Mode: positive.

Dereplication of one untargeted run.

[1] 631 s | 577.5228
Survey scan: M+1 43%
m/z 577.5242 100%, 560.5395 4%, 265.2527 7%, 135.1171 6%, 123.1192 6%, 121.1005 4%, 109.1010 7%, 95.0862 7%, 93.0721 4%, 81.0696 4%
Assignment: The ion is C37H69O4+. Class: Glycerolipids.
Annotated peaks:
  81.0696: C6H9+
  95.0862: C7H11+
  109.1010: C8H13+
  135.1171: C10H15+
  265.2527: C18H33O+
  577.5242: precursor

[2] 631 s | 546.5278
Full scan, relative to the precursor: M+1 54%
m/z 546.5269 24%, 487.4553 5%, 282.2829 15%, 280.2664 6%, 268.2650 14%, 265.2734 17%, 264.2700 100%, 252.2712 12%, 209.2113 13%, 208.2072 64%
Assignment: Cer 36:2;O2, C36H69NO3, [M+H-H2O]+; ceramide by its class-specific fragments.
Annotated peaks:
  208.2072: C14H26N+
  264.2700: C18H34N+
  268.2650: C17H34NO+
  280.2664: C18H34NO+
  487.4553: C33H59O2+ loss of C3H9N
  546.5269: precursor

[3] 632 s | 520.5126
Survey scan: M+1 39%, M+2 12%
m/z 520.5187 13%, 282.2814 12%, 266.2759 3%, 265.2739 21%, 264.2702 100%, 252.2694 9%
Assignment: Level 3: Cer 18:1;O2/16:0 | C34H67NO3 | [M+H-H2O]+.
Annotated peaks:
  252.2694: C17H34N+
  264.2702: C18H34N+
  282.2814: C18H36NO+

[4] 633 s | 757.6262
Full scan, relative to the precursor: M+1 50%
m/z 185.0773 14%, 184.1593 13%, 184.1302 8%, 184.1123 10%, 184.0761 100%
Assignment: Likely formula C43H85N2O6P ([M+H]+, ion C43H86N2O6P+). Class: Sphingolipids.
Annotated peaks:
  184.0761: C12H10NO+
  184.1123: C13H14N+

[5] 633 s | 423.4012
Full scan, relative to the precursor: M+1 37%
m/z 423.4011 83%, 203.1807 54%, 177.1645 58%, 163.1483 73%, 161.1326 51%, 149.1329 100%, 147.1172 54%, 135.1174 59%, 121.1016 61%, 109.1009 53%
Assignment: The ion is C31H51+.
Annotated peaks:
  109.1009: C8H13+
  121.1016: C9H13+
  135.1174: C10H15+
  147.1172: C11H15+
  149.1329: C11H17+
  161.1326: C12H17+
  163.1483: C12H19+
  177.1645: C13H21+
  203.1807: C15H23+
  423.4011: precursor

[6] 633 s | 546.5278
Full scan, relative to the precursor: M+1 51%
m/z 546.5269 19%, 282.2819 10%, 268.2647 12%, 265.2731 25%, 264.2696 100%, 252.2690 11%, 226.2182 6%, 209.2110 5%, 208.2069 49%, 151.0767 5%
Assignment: ceramide; Cer 36:2;O2; C36H69NO3; [M+H-H2O]+.
Annotated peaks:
  151.0767: C9H11O2+
  208.2069: C14H26N+
  226.2182: C14H28NO+
  252.2690: C17H34N+
  264.2696: C18H34N+
  268.2647: C17H34NO+
  282.2819: C18H36NO+
  546.5269: precursor

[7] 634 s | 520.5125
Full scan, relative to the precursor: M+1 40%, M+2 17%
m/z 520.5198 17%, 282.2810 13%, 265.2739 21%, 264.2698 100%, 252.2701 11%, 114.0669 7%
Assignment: Level 3: Cer 18:1;O2/16:0 | C34H67NO3 | [M+H-H2O]+.
Annotated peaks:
  252.2701: C17H34N+
  264.2698: C18H34N+
  282.2810: C18H36NO+

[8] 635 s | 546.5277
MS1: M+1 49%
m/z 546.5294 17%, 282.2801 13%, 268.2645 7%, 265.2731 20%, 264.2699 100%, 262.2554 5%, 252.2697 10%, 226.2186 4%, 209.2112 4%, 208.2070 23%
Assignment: Cer 18:1;O2/18:1, C36H69NO3, [M+H-H2O]+; ceramide by its class-specific fragments.
Annotated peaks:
  208.2070: C14H26N+
  252.2697: C17H34N+
  262.2554: C18H32N+
  264.2699: C18H34N+
  268.2645: C17H34NO+
  282.2801: C18H36NO+
  546.5294: precursor

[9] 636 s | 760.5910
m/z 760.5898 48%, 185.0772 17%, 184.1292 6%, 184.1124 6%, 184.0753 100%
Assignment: [M+H]+ of PC 34:1, C42H82NO8P (rule-based lipid annotation).
Annotated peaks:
  184.0753: C12H10NO+
  184.1124: C13H14N+
  760.5898: precursor

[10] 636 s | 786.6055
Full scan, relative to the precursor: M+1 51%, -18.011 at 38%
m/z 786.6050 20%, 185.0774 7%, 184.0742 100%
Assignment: The ion is C44H85NO8P+. Class: Glycerophospholipids.
Annotated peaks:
  184.0742: C5H15NO4P+
  786.6050: precursor

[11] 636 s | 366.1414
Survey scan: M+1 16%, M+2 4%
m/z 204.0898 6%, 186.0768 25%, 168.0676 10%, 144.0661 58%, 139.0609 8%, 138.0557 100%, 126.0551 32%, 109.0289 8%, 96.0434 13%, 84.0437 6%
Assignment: [M+H-H2O]+ of C14H25NO11: Glycan Lacto-N-biose, CC(=O)NC1C(O)OC(CO)C(O)C1OC1OC(CO)C(O)C(O)C1O, or an isomer much like it. Class: Organooxygen compounds.
Structure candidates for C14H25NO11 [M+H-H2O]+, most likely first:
  Glycan Lacto-N-biose, CC(=O)NC1C(O)OC(CO)C(O)C1OC1OC(CO)C(O)C(O)C1O, p=20%
  Gal.beta.1-4GlcNAc, CC(=O)NC1C(O)OC(CO)C(OC2OC(CO)C(O)C(O)C2O)C1O, p=7%
  GlcNAcbeta1-3Galbeta, CC(=O)NC1C(OC2C(O)C(O)OC(CO)C2O)OC(CO)C(O)C1O, p=5%
  beta-Galp-(1->6)-GlcNAcp, CC(=O)NC1C(O)OC(COC2OC(CO)C(O)C(O)C2O)C(O)C1O, p=4%
  beta-GalNAc-(1->4)-Gal, CC(=O)NC1C(OC2C(CO)OC(O)C(O)C2O)OC(CO)C(O)C1O, p=4%
  not listed, p=60%
Annotated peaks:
  84.0437: C4H6NO+
  109.0289: C6H5O2+
  126.0551: C6H8NO2+
  138.0557: C7H8NO2+
  144.0661: C6H10NO3+
  186.0768: C8H12NO4+

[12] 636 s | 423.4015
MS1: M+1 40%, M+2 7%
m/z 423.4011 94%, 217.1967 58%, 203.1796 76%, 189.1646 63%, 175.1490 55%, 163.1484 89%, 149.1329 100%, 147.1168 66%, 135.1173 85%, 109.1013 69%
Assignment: The ion is C31H51+.
Annotated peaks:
  109.1013: C8H13+
  135.1173: C10H15+
  147.1168: C11H15+
  149.1329: C11H17+
  163.1484: C12H19+
  175.1490: C13H19+
  189.1646: C14H21+
  203.1796: C15H23+
  217.1967: C16H25+
  423.4011: precursor

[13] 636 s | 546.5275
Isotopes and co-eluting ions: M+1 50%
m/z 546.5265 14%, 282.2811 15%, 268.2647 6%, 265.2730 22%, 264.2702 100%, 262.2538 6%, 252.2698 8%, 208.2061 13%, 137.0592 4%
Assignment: [M+H-H2O]+ of Cer 18:1;O2/18:1, C36H69NO3 (rule-based lipid annotation).
Annotated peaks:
  208.2061: C14H26N+
  252.2698: C17H34N+
  262.2538: C18H32N+
  264.2702: C18H34N+
  268.2647: C17H34NO+
  282.2811: C18H36NO+
  546.5265: precursor

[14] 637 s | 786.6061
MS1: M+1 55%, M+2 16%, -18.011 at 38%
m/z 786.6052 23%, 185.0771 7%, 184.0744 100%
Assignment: The ion is C44H85NO8P+. Class: Glycerophospholipids.
Annotated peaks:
  184.0744: C5H15NO4P+
  786.6052: precursor

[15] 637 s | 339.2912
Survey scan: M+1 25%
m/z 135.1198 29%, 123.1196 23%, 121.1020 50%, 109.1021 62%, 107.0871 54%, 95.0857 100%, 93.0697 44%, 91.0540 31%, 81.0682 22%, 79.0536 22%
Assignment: The ion is C21H39O3+.
Annotated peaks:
  79.0536: C6H7+
  91.0540: C7H7+
  93.0697: C7H9+
  95.0857: C7H11+
  109.1021: C8H13+
  121.1020: C9H13+

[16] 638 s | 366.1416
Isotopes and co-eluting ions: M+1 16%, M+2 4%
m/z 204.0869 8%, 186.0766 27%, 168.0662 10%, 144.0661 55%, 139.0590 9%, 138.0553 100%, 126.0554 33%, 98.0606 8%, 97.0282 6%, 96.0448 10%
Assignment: Neutral formula C14H25NO11 ([M+H-H2O]+); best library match Glycan Lacto-N-biose, SMILES CC(=O)NC1C(O)OC(CO)C(O)C1OC1OC(CO)C(O)C(O)C1O. No standard was run, so an isomer is possible. Class: Organic oxygen compounds > Organooxygen compounds.
Annotated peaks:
  96.0448: C5H6NO+
  97.0282: C5H5O2+
  98.0606: C5H8NO+
  126.0554: C6H8NO2+
  138.0553: C7H8NO2+
  144.0661: C6H10NO3+
  168.0662: C8H10NO3+
  186.0766: C8H12NO4+
  204.0869: C8H14NO5+

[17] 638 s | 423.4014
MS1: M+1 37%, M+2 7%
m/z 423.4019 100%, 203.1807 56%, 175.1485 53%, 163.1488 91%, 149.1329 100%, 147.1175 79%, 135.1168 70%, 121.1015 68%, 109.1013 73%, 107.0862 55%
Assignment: The ion is C31H51+.
Annotated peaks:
  107.0862: C8H11+
  109.1013: C8H13+
  121.1015: C9H13+
  135.1168: C10H15+
  147.1175: C11H15+
  149.1329: C11H17+
  163.1488: C12H19+
  175.1485: C13H19+
  203.1807: C15H23+
  423.4019: precursor

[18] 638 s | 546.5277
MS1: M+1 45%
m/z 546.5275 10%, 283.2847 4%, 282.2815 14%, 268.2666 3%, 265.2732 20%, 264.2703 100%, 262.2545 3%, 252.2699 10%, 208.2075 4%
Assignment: Cer 18:1;O2/18:1, C36H69NO3, [M+H-H2O]+; ceramide by its class-specific fragments.
Annotated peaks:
  208.2075: C14H26N+
  252.2699: C17H34N+
  264.2703: C18H34N+
  282.2815: C18H36NO+
  546.5275: precursor

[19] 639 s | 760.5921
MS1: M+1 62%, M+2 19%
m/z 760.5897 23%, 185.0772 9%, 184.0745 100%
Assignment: Fragments are those of a phosphatidylcholine. Mass fits PC 34:1, C42H82NO8P, as [M+H]+.
Annotated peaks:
  184.0745: C5H15NO4P+
  760.5897: precursor

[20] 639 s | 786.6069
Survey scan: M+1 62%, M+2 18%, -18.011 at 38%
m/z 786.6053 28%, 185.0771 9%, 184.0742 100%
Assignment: [M+H]+ of PC 36:2, C44H84NO8P (rule-based lipid annotation).
Annotated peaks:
  184.0742: C5H15NO4P+
  786.6053: precursor

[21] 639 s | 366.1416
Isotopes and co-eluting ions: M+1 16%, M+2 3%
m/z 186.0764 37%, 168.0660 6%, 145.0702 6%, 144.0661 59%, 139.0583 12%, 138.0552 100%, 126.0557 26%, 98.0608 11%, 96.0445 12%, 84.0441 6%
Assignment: [M+H-H2O]+ of Glycan Lacto-N-biose (C14H25NO11); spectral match. CC(=O)NC1C(O)OC(CO)C(O)C1OC1OC(CO)C(O)C(O)C1O A positional isomer or stereoisomer could give the same spectrum. Class: Organic oxygen compounds / Organooxygen compounds.
Annotated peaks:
  84.0441: C4H6NO+
  96.0445: C5H6NO+
  98.0608: C5H8NO+
  126.0557: C6H8NO2+
  138.0552: C7H8NO2+
  144.0661: C6H10NO3+
  168.0660: C8H10NO3+
  186.0764: C8H12NO4+

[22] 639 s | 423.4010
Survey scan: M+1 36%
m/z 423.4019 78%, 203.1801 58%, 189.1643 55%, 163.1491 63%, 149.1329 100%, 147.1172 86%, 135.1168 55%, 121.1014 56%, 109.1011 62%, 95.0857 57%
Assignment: The ion is C31H51+.
Annotated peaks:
  95.0857: C7H11+
  109.1011: C8H13+
  121.1014: C9H13+
  135.1168: C10H15+
  147.1172: C11H15+
  149.1329: C11H17+
  163.1491: C12H19+
  189.1643: C14H21+
  203.1801: C15H23+
  423.4019: precursor

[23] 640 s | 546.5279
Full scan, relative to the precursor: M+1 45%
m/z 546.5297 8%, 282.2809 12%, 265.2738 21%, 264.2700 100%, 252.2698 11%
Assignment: Level 3: Cer 18:1;O2/18:1 | C36H69NO3 | [M+H-H2O]+.
Annotated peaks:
  252.2698: C17H34N+
  264.2700: C18H34N+
  282.2809: C18H36NO+
  546.5297: precursor

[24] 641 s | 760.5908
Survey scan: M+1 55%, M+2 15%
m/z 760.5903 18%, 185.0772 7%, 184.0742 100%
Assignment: Likely formula C42H82NO8P ([M+H]+, ion C42H83NO8P+). Class: Glycerophospholipids.
Annotated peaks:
  184.0742: C5H15NO4P+
  760.5903: precursor

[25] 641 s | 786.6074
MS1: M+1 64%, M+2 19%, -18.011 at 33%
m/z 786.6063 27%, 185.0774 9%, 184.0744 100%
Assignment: Level 3: PC 36:2 | C44H84NO8P | [M+H]+.
Annotated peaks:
  184.0744: C5H15NO4P+
  786.6063: precursor

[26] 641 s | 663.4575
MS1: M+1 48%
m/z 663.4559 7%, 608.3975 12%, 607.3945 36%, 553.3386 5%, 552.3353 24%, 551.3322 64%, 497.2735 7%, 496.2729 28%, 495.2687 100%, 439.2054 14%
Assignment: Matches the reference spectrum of Tris(2,4-di-tert-butylphenyl)phosphate. Formula C42H63O4P, ion [M+H]+, structure CC(C)(C)c1ccc(OP(=O)(Oc2ccc(C(C)(C)C)cc2C(C)(C)C)Oc2ccc(C(C)(C)C)cc2C(C)(C)C)c(C(C)(C)C)c1. Class: Organic acids and derivatives / Organic phosphoric acids and derivatives.
Annotated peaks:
  439.2054: C26H32O4P+
  495.2687: C30H40O4P+
  551.3322: C34H48O4P+
  607.3945: C38H56O4P+ loss of C4H8
  663.4559: precursor

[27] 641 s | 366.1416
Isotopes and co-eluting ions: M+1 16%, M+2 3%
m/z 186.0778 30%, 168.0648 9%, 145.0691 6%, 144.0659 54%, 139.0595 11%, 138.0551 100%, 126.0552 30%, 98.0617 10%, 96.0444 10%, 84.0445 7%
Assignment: [M+H-H2O]+, C14H25NO11, CC(=O)NC1C(O)OC(CO)C(O)C1OC1OC(CO)C(O)C(O)C1O, Glycan Lacto-N-biose [level 2] Regioisomers cannot be ruled out by MS2. Compound class: Organooxygen compounds.
Annotated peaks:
  84.0445: C4H6NO+
  96.0444: C5H6NO+
  126.0552: C6H8NO2+
  138.0551: C7H8NO2+
  144.0659: C6H10NO3+
  186.0778: C8H12NO4+

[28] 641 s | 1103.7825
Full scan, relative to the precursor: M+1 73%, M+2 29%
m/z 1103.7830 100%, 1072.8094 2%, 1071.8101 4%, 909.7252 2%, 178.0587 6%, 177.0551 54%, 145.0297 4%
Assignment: Unknown.

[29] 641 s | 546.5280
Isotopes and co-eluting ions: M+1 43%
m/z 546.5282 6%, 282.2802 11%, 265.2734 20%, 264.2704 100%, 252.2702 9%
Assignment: Level 3: Cer 18:1;O2/18:1 | C36H69NO3 | [M+H-H2O]+.
Annotated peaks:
  252.2702: C17H34N+
  264.2704: C18H34N+
  282.2802: C18H36NO+
  546.5282: precursor

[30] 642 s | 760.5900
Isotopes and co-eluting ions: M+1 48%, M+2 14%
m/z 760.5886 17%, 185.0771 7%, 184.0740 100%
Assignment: [M+H]+ of PC 34:1, C42H82NO8P (rule-based lipid annotation). Only the total of carbons and double bonds is known.
Annotated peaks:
  184.0740: C5H15NO4P+
  760.5886: precursor

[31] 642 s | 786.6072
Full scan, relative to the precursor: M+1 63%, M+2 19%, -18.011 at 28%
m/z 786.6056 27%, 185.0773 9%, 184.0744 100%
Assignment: Level 3: PC 36:2 | C44H84NO8P | [M+H]+. Only the total of carbons and double bonds is known.
Annotated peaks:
  184.0744: C5H15NO4P+
  786.6056: precursor

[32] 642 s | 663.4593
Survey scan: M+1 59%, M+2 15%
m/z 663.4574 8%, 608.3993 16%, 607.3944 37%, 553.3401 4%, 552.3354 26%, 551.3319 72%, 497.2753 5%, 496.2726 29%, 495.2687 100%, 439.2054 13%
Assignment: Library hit: Tris(2,4-di-tert-butylphenyl)phosphate; C42H63O4P; [M+H]+; CC(C)(C)c1ccc(OP(=O)(Oc2ccc(C(C)(C)C)cc2C(C)(C)C)Oc2ccc(C(C)(C)C)cc2C(C)(C)C)c(C(C)(C)C)c1. Belongs to Organic acids and derivatives / Organic phosphoric acids and derivatives.
Annotated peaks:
  439.2054: C26H32O4P+
  495.2687: C30H40O4P+
  551.3319: C34H48O4P+
  607.3944: C38H56O4P+ loss of C4H8
  663.4574: precursor

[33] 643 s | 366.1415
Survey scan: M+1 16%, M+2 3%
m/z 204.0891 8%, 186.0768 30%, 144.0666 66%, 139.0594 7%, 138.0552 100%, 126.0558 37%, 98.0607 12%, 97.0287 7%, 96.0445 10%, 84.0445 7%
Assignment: C14H25NO11, seen as [M+H-H2O]+. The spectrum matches Glycan Lacto-N-biose, CC(=O)NC1C(O)OC(CO)C(O)C1OC1OC(CO)C(O)C(O)C1O (MSI level 2). Stereochemistry is not determined. Belongs to Organic oxygen compounds / Organooxygen compounds.
Annotated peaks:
  84.0445: C4H6NO+
  96.0445: C5H6NO+
  97.0287: C5H5O2+
  98.0607: C5H8NO+
  126.0558: C6H8NO2+
  138.0552: C7H8NO2+
  144.0666: C6H10NO3+
  186.0768: C8H12NO4+

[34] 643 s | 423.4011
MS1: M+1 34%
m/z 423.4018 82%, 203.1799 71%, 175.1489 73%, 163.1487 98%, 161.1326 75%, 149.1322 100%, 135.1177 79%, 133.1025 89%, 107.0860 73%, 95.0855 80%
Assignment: The ion is C31H51+.
Annotated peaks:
  95.0855: C7H11+
  107.0860: C8H11+
  133.1025: C10H13+
  135.1177: C10H15+
  149.1322: C11H17+
  161.1326: C12H17+
  163.1487: C12H19+
  175.1489: C13H19+
  203.1799: C15H23+
  423.4018: precursor

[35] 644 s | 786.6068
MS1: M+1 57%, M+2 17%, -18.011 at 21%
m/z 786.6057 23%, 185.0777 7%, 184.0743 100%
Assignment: The ion is C44H85NO8P+. Class: Glycerophospholipids.
Annotated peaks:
  184.0743: C5H15NO4P+
  786.6057: precursor

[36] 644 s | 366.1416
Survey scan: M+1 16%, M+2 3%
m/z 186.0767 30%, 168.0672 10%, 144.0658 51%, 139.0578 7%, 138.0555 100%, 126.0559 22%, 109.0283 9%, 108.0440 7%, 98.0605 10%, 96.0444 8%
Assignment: Neutral formula C14H25NO11 ([M+H-H2O]+); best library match Glycan Lacto-N-biose, SMILES C1(CO)OC(OC2C(O)C(CO)OC(O)C2NC(C)=O)C(O)C(O)C1O. Isomers are not excluded. (Organic oxygen compounds > Organooxygen compounds).
Annotated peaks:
  96.0444: C5H6NO+
  98.0605: C5H8NO+
  109.0283: C6H5O2+
  126.0559: C6H8NO2+
  138.0555: C7H8NO2+
  144.0658: C6H10NO3+
  168.0672: C8H10NO3+
  186.0767: C8H12NO4+

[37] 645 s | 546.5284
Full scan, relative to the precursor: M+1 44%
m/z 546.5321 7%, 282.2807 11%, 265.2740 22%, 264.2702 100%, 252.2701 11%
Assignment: Cer 18:1;O2/18:1, C36H69NO3, [M+H-H2O]+; ceramide by its class-specific fragments.
Annotated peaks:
  252.2701: C17H34N+
  264.2702: C18H34N+
  282.2807: C18H36NO+
  546.5321: precursor

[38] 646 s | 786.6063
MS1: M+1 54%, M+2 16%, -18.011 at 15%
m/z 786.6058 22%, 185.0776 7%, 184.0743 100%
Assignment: The ion is C44H85NO8P+. Class: Glycerophospholipids.
Annotated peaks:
  184.0743: C5H15NO4P+
  786.6058: precursor
